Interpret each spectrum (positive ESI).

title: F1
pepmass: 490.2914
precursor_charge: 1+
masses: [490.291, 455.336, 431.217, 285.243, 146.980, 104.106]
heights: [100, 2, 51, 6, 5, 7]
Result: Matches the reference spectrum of LPC 14:0: C22H46NO7P, ion [M+Na]+. The spectrum gives chain length, not branching or attachment site. Eluted at 64 s.
Peaks: 490.291 C22H46NNaO7P+ precursor; 431.217 C19H37NaO7P+ (loss of C3H9N); 285.243 C17H33O3+; 104.106 C5H14NO+

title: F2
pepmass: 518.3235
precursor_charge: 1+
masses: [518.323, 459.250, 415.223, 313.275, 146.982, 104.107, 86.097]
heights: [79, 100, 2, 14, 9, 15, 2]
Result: LPC 16:0, C24H50NO7P, [M+Na]+ (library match). The spectrum gives chain length, not branching or attachment site. Eluted at 96 s.
Peaks: 518.323 C24H50NNaO7P+ precursor; 459.250 C21H41NaO7P+ (loss of C3H9N); 146.982 C2H5NaO4P+; 104.107 C5H14NO+; 86.097 C5H12N+

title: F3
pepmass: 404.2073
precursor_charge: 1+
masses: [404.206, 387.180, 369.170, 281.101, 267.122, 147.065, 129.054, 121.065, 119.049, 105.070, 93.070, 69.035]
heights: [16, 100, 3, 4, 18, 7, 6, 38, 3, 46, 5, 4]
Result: C22H30NO6+; most likely C22H26O6 as [M+NH4]+. No structure assigned. (p = 0.99). Eluted at 32 s.
Possible structures for C22H26O6 [M+NH4]+ (probability): Cc1ccc(C2OC3COC(c4ccc(C)cc4)OC3C(C(O)CO)O2)cc1, p=0.47; Cc1cccc(C2OC3COC(c4cccc(C)c4)OC3C(C(O)CO)O2)c1, p=0.06; Cc1ccccc1C1OC2COC(c3ccccc3C)OC2C(C(O)CO)O1, p=0.05; Cc1ccc(C2OCC(C3OC(c4ccc(C)cc4)OC3C(O)CO)O2)cc1, p=0.04; not listed, p=0.38
Peaks: 404.206 C22H30NO6+ precursor; 387.180 C22H27O6+ (loss of NH3); 267.122 C14H19O5+; 147.065 C6H11O4+; 129.054 C6H9O3+; 121.065 C8H9O+; 105.070 C8H9+; 93.070 C7H9+

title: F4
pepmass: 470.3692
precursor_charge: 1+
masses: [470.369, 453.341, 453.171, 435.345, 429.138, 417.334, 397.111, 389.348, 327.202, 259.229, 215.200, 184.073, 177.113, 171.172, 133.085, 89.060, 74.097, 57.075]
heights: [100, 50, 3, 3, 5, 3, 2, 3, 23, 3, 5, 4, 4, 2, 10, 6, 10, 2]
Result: The ion is C23H52NO8+. (p = 0.98). Eluted at 56 s.
Peaks: 470.369 C23H52NO8+ precursor; 453.341 C23H49O8+ (loss of NH3); 327.202 C14H31O8+; 215.200 C13H27O2+; 171.172 C11H23O+; 133.085 C6H13O3+; 89.060 C4H9O2+

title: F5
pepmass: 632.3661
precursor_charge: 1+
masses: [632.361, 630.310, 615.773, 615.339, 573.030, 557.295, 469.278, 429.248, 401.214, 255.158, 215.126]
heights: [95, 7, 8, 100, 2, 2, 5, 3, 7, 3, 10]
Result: C31H54NO12+; most likely C31H50O12 as [M+NH4]+. No structure assigned. (p = 0.94). Eluted at 62 s.
Peaks: 632.361 C31H54NO12+ precursor; 615.339 C31H51O12+ (loss of NH3); 469.278 C25H41O8+; 401.214 C20H33O8+; 215.126 C11H19O4+

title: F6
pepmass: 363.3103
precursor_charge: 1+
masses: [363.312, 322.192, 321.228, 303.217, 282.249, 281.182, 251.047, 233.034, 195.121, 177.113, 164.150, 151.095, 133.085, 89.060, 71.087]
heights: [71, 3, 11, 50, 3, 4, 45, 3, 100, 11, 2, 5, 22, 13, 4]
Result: C20H43O5+; most likely C20H42O5 as [M+H]+. No structure assigned. (p = 0.93). Eluted at 111 s.
Possible structures for C20H42O5 [M+H]+ (probability): 3,6,9,12-Tetraoxatetracosan-1-ol, CCCCCCCCCCCCOCCOCCOCCOCCO, p=0.49; not listed, p=0.51
Peaks: 363.312 C20H43O5+ precursor; 195.121 C8H19O5+; 151.095 C6H15O4+

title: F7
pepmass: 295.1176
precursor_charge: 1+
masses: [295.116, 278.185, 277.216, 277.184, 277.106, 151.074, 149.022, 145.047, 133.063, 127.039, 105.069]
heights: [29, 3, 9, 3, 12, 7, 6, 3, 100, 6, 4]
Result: The ion is C15H19O6+. (p = 1.00). Eluted at 37 s.
Peaks: 295.116 C15H19O6+ precursor; 277.106 C15H17O5+ (loss of H2O); 151.074 C9H11O2+; 149.022 C8H5O3+; 133.063 C9H9O+; 127.039 C6H7O3+

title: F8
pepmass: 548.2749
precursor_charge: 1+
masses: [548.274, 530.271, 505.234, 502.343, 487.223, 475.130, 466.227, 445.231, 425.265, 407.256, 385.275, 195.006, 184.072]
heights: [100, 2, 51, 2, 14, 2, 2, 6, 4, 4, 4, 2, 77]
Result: The ion is C27H44NNaO7P+. (p = 0.97). Eluted at 77 s.
Peaks: 548.274 C27H44NNaO7P+ precursor; 505.234 C25H39NaO7P+ (loss of C2H5N); 487.223 C25H37NaO6P+ (loss of C2H7NO); 385.275 C25H37O3+

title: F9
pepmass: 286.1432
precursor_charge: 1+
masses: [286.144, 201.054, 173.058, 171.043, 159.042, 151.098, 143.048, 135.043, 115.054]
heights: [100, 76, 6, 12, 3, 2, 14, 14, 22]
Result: Piperine, C17H19NO3, [M+H]+, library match (level 2). SMILES O=C(C=CC=Cc1ccc2c(c1)OCO2)N1CCCCC1 Isomers are not excluded. Eluted at 37 s.
Peaks: 286.144 C17H20NO3+ precursor; 201.054 C12H9O3+ (loss of C5H11N); 173.058 C11H9O2+; 171.043 C11H7O2+; 143.048 C10H7O+; 135.043 C8H7O2+; 115.054 C9H7+

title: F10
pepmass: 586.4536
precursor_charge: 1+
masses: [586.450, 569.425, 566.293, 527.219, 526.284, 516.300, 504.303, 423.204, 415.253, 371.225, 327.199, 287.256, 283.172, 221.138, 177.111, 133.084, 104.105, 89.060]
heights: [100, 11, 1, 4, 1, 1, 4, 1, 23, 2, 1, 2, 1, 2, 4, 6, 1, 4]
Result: C29H64NO10+; most likely C29H60O10 as [M+NH4]+. No structure assigned. Likely class: Organooxygen compounds. (p = 0.93). Eluted at 79 s.
Possible structures for C29H60O10 [M+NH4]+ (probability): CCCCCCCCCCCOCCOCCOCCOCCOCCOCCOCCOCCOCCO, p=0.24; CCCCCCCCCC(C)OCCOCCOCCOCCOCCOCCOCCOCCOCCO (in silico), p=0.05; not listed, p=0.71
Peaks: 586.450 C29H64NO10+ precursor; 569.425 C29H61O10+ (loss of NH3); 415.253 C18H39O10+; 371.225 C16H35O9+; 327.199 C14H31O8+; 287.256 C17H35O3+; 221.138 C10H21O5+; 177.111 C8H17O4+; 89.060 C4H9O2+

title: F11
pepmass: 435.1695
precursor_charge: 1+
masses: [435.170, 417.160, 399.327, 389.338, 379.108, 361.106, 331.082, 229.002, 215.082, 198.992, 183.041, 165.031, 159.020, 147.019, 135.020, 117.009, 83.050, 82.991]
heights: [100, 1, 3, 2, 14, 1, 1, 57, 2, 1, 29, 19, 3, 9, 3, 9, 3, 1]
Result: C19H33O7P2+; most likely C19H32O7P2 as [M+H]+. No structure assigned. (p = 0.95). Eluted at 114 s.
Possible structures for C19H32O7P2 [M+H]+ (probability): CC(C)(C)c1ccc(OP2OCC(CO)(COP(O)O)CO2)c(C(C)(C)C)c1 (in silico), p=0.20; not listed, p=0.80
Peaks: 435.170 C19H33O7P2+ precursor; 379.108 C15H25O7P2+ (loss of C4H8); 229.002 C5H11O6P2+; 165.031 C5H10O4P+; 159.020 C6H8O3P+; 147.019 C5H8O3P+; 135.020 C4H8O3P+; 83.050 C5H7O+

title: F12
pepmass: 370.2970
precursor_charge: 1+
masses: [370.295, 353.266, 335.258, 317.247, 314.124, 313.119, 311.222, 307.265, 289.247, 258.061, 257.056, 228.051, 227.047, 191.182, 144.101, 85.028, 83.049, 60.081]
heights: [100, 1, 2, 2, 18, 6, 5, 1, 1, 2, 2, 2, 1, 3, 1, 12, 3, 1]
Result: CAR 14:1, C21H39NO4, [M+H]+; acylcarnitine by its class-specific fragments. Double-bond position and branching are not determined. Eluted at 47 s.
Peaks: 370.295 C21H40NO4+ precursor; 353.266 C21H37O4+ (loss of NH3); 335.258 C21H35O3+ (loss of H2O + NH3); 317.247 C21H33O2+ (loss of 2 H2O + NH3); 311.222 C18H31O4+ (loss of C3H9N); 307.265 C20H35O2+ (loss of CH5NO2); 144.101 C7H14NO2+; 85.028 C4H5O2+; 83.049 C5H7O+; 60.081 C3H10N+

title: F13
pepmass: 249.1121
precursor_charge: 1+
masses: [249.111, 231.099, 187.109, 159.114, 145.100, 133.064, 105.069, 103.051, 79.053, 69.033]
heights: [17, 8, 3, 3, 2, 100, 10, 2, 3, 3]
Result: The ion is C14H17O4+. (p = 1.00). Eluted at 75 s.
Peaks: 249.111 C14H17O4+ precursor; 231.099 C14H15O3+ (loss of H2O); 133.064 C9H9O+; 105.069 C8H9+

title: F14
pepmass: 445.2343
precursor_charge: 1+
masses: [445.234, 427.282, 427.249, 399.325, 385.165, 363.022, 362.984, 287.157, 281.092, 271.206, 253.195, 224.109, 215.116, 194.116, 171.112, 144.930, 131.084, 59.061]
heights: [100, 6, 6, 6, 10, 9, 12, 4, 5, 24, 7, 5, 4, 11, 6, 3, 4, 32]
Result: The ion is C24H33N2O6+. This ion alone may not settle the call. (p = 0.95). Eluted at 33 s.
Peaks: 445.234 C24H33N2O6+ precursor; 385.165 C22H25O6+ (loss of C2H8N2); 287.157 C13H23N2O5+; 271.206 C19H27O+; 253.195 C19H25+; 215.116 C13H15N2O+; 194.116 C11H16NO2+; 171.112 C8H15N2O2+; 131.084 C10H11+; 59.061 C2H7N2+

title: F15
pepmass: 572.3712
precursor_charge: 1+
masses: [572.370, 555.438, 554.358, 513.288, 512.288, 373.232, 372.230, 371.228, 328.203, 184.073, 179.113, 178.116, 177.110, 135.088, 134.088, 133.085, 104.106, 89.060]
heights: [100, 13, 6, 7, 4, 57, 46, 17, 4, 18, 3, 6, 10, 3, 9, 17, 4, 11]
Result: LPC 22:4, C30H54NO7P, [M+H]+; lysophosphatidylcholine by its class-specific fragments. Eluted at 117 s.
Peaks: 572.370 C30H55NO7P+ precursor; 554.358 C30H53NO6P+ (loss of H2O); 373.232 C16H38O7P+; 372.230 C19H35NO4P+; 328.203 C17H31NO3P+; 184.073 C5H15NO4P+; 104.106 C5H14NO+

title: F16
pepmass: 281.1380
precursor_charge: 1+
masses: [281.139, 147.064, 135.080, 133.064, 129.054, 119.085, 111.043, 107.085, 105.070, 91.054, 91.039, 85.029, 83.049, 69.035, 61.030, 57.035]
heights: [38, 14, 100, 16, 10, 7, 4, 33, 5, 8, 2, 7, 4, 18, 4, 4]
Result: The ion is C15H21O5+. (p = 0.99). Eluted at 42 s.
Peaks: 281.139 C15H21O5+ precursor; 147.064 C6H11O4+; 135.080 C9H11O+; 133.064 C9H9O+; 129.054 C6H9O3+; 119.085 C9H11+; 107.085 C8H11+; 105.070 C8H9+; 91.054 C7H7+; 85.029 C4H5O2+; 83.049 C5H7O+; 69.035 C4H5O+

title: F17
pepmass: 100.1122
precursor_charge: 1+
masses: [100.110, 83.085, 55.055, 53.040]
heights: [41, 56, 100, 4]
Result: The ion is C6H14N+. (p = 1.00). Eluted at 8 s.
Peaks: 83.085 C6H11+ (loss of NH3); 55.055 C4H7+ (loss of C2H7N)

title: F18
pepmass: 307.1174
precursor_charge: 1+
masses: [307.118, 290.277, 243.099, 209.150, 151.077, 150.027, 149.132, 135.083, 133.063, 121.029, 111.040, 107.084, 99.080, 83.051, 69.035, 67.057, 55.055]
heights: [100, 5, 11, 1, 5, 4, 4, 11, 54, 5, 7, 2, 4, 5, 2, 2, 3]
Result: The ion is C16H19O6+. (p = 0.96). Eluted at 126 s.
Peaks: 307.118 C16H19O6+ precursor; 243.099 C15H15O3+ (loss of CH2O2 + H2O); 133.063 C9H9O+; 121.029 C7H5O2+; 99.080 C6H11O+; 55.055 C4H7+

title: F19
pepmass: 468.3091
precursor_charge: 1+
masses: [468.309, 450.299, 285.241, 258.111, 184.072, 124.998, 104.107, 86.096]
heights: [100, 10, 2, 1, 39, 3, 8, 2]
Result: lysophosphatidylcholine; LPC 14:0; C22H46NO7P; [M+H]+. The spectrum gives chain length, not branching or attachment site. Eluted at 64 s.
Peaks: 468.309 C22H47NO7P+ precursor; 450.299 C22H45NO6P+ (loss of H2O); 285.241 C17H33O3+; 184.072 C5H15NO4P+; 124.998 C2H6O4P+; 104.107 C5H14NO+; 86.096 C5H12N+

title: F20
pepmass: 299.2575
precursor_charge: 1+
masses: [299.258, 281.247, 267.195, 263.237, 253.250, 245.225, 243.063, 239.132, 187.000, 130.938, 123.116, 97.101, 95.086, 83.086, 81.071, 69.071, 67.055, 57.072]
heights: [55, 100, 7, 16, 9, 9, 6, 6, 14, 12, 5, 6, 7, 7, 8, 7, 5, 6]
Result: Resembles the [M+H]+ spectrum of FA 18:2;O (m/z 297.2424); the precursor differs by +H2. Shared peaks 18, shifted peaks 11. That gives C18H34O3 ([M+H]+). The link is tentative. Eluted at 58 s.
Peaks: 299.258 C18H35O3+ precursor; 281.247 C18H33O2+ (loss of H2O); 263.237 C18H31O+ (loss of 2 H2O); 253.250 C17H33O+ (loss of CH2O2); 245.225 C18H29+ (loss of 3 H2O); 123.116 C9H15+; 97.101 C7H13+; 95.086 C7H11+; 83.086 C6H11+; 81.071 C6H9+

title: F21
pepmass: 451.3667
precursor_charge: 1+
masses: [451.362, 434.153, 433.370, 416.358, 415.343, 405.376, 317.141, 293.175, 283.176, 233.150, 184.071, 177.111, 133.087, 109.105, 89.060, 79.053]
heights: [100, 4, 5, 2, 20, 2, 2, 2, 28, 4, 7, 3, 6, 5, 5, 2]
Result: The ion is C24H51O7+. This ion alone may not settle the call. (p = 0.93). Eluted at 98 s.
Peaks: 451.362 C24H51O7+ precursor; 415.343 C24H47O5+ (loss of 2 H2O); 283.176 C12H27O7+; 79.053 C6H7+

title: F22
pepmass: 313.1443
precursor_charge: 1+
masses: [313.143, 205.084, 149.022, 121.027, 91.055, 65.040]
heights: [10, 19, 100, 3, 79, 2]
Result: The ion is C19H21O4+. Likely class: Benzene and substituted derivatives. (p = 1.00). Eluted at 65 s.
Peaks: 313.143 C19H21O4+ precursor; 205.084 C12H13O3+; 149.022 C8H5O3+; 91.055 C7H7+

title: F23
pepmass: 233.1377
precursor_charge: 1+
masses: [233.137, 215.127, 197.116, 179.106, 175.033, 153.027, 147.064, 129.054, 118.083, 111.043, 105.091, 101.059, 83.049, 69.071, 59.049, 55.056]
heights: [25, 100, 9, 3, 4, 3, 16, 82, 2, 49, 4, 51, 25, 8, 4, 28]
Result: C11H21O5+; most likely C11H20O5 as [M+H]+. No structure assigned. (p = 0.99). Eluted at 22 s.
Possible structures for C11H20O5 [M+H]+ (probability): neopentyl glycol adipate, CC(C)(CO)COC(=O)CCCCC(=O)O, p=0.50; 6-(3-hydroxypentoxy)-6-oxohexanoic acid, CCC(O)CCOC(=O)CCCCC(=O)O, p=0.04; not listed, p=0.46
Peaks: 233.137 C11H21O5+ precursor; 215.127 C11H19O4+ (loss of H2O); 197.116 C11H17O3+ (loss of 2 H2O); 147.064 C6H11O4+ (loss of C5H10O); 129.054 C6H9O3+; 111.043 C6H7O2+; 101.059 C5H9O2+; 83.049 C5H7O+; 69.071 C5H9+; 55.056 C4H7+

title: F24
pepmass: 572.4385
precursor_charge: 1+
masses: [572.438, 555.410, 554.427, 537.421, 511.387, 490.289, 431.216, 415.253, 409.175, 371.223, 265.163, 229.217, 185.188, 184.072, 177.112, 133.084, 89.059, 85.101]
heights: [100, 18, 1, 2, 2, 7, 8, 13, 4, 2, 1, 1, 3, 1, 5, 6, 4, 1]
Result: C28H62NO10+; most likely C28H58O10 as [M+NH4]+. No structure assigned. (p = 0.94). Eluted at 64 s.
Possible structures for C28H58O10 [M+NH4]+ (probability): CCCCCCCCCCOCCOCCOCCOCCOCCOCCOCCOCCOCCO, p=0.52; CC(C)CCCCCCCOCCOCCOCCOCCOCCOCCOCCOCCOCCO, p=0.06; not listed, p=0.42
Peaks: 572.438 C28H62NO10+ precursor; 555.410 C28H59O10+ (loss of NH3); 554.427 C28H60NO9+ (loss of H2O); 511.387 C26H55O9+ (loss of C2H7NO); 415.253 C18H39O10+; 265.163 C12H25O6+; 229.217 C14H29O2+; 185.188 C12H25O+; 177.112 C8H17O4+; 89.059 C4H9O2+; 85.101 C6H13+

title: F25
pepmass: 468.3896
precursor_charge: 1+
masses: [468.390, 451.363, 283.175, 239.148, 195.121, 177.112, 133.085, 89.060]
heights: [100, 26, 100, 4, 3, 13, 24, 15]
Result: C24H54NO7+; most likely C24H50O7 as [M+NH4]+. No structure assigned. (p = 0.98). Eluted at 98 s.
Possible structures for C24H50O7 [M+NH4]+ (probability): Hexaethylene glycol monododecyl ether, CCCCCCCCCCCCOCCOCCOCCOCCOCCOCCO, p=0.45; CCCCCCCCCCC(C)OCCOCCOCCOCCOCCOCCO (in silico), p=0.04; CCCCCCCC(CCCC)OCCOCCOCCOCCOCCOCCO, p=0.03; not listed, p=0.48
Peaks: 468.390 C24H54NO7+ precursor; 451.363 C24H51O7+ (loss of NH3); 283.175 C12H27O7+; 239.148 C10H23O6+

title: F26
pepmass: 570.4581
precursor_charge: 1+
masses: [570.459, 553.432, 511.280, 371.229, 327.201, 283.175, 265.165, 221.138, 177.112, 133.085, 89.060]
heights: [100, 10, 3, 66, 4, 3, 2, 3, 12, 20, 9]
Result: C29H64NO9+; most likely C29H60O9 as [M+NH4]+. No structure assigned. Likely class: Organooxygen compounds. (p = 0.96). Eluted at 115 s.
Possible structures for C29H60O9 [M+NH4]+ (probability): CCCCCCCCCCCC(C)OCCOCCOCCOCCOCCOCCOCCOCCO, p=0.23; CCCCCCCCCCCCCOCCOCCOCCOCCOCCOCCOCCOCCO, p=0.06; CCCCCCC(CCCCCC)OCCOCCOCCOCCOCCOCCOCCOCCO (in silico), p=0.03; not listed, p=0.68
Peaks: 570.459 C29H64NO9+ precursor; 553.432 C29H61O9+ (loss of NH3); 371.229 C16H35O9+; 327.201 C14H31O8+; 221.138 C10H21O5+; 177.112 C8H17O4+; 133.085 C6H13O3+; 89.060 C4H9O2+

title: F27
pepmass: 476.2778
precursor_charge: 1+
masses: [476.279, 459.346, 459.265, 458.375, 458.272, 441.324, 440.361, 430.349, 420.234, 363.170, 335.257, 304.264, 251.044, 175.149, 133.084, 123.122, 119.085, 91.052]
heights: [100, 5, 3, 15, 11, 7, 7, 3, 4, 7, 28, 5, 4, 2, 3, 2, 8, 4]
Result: Lipid: LPE 18:3 (C23H42NO7P, [M+H]+). The chain is known only by its carbons and double bonds. Eluted at 67 s.
Peaks: 476.279 C23H43NO7P+ precursor; 363.170 C20H28O4P+; 335.257 C21H35O3+; 304.264 C20H34NO+; 251.044 C12H12O4P+; 175.149 C13H19+; 133.084 C6H13O3+; 119.085 C9H11+

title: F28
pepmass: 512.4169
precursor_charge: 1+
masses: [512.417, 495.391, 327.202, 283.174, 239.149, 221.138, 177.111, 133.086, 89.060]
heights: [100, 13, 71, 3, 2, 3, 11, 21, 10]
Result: C26H58NO8+; most likely C26H54O8 as [M+NH4]+. No structure assigned. Likely class: Organooxygen compounds. (p = 0.97). Eluted at 96 s.
Possible structures for C26H54O8 [M+NH4]+ (probability): Dodecylheptaglycol, CCCCCCCCCCCCOCCOCCOCCOCCOCCOCCOCCO, p=0.18; CCCCCCCCCCC(C)OCCOCCOCCOCCOCCOCCOCCO (in silico), p=0.07; CCCCCCCC(CCCC)OCCOCCOCCOCCOCCOCCOCCO, p=0.06; not listed, p=0.69
Peaks: 512.417 C26H58NO8+ precursor; 495.391 C26H55O8+ (loss of NH3); 327.202 C14H31O8+; 283.174 C12H27O7+; 177.111 C8H17O4+; 133.086 C6H13O3+; 89.060 C4H9O2+

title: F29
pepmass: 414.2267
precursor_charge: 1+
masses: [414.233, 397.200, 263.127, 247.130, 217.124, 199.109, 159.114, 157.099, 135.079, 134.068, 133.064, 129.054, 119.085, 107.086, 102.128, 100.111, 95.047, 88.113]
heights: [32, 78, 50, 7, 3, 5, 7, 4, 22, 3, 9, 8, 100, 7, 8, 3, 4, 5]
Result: The ion is C24H32NO5+. (p = 0.99). Eluted at 60 s.
Peaks: 397.200 C24H29O5+ (loss of NH3); 263.127 C15H19O4+; 135.079 C9H11O+; 133.064 C9H9O+; 129.054 C6H9O3+; 119.085 C9H11+; 107.086 C8H11+

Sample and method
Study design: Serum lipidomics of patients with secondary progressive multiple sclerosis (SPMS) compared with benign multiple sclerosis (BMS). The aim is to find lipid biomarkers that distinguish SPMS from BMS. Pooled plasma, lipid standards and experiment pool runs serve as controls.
Preparation in this study: Serum lipid extraction.
Method: LC-QTOF positive mode
Run type: pooled QC
Title: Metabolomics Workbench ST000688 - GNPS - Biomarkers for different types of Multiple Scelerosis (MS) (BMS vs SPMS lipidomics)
